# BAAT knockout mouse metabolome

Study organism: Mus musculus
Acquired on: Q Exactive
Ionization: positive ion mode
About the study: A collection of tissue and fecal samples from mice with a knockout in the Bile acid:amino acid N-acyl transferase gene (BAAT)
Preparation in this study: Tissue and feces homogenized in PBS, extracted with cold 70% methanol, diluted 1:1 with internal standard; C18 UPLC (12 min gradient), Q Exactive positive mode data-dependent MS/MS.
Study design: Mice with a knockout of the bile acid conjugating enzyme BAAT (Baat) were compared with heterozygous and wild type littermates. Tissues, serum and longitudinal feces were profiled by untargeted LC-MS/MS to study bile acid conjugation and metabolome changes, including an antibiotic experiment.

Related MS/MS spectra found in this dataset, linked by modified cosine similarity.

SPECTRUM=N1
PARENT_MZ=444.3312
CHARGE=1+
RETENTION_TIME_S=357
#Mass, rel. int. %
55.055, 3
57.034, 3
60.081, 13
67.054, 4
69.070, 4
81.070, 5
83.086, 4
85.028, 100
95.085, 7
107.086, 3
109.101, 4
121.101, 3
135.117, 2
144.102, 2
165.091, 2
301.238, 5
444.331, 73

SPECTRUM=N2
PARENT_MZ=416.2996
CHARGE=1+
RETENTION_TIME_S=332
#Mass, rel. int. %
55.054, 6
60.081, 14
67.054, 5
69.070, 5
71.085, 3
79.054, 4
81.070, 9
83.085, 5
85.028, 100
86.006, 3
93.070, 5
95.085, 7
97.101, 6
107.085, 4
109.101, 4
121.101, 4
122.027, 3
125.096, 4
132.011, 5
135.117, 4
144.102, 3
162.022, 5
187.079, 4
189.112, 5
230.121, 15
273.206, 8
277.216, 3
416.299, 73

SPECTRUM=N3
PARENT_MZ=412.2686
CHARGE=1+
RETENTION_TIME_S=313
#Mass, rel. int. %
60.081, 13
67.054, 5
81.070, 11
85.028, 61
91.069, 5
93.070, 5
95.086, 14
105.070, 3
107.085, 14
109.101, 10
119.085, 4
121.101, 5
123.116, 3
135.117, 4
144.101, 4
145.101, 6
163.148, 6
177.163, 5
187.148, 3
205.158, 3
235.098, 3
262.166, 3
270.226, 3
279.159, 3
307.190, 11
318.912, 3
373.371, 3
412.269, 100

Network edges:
N1 vs N2: delta m/z 28.032, +C2H4
N1 vs N3: delta m/z 32.063, +C2H8

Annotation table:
N1: Assigned ions: 85.028 C4H5O2+, 60.081 C3H10N+. CAR 17:1;O2, C24H45NO6, [M+H]+; acylcarnitine by its class-specific fragments.
N2: Fragments: 273.206 C15H29O4+, 85.028 C4H5O2+, 81.070 C6H9+, 60.081 C3H10N+. Lipid: CAR 15:1;O2 (C22H41NO6, [M+H]+).
N3: Level 3: CAR 15:3;O2 | C22H37NO6 | [M+H]+.
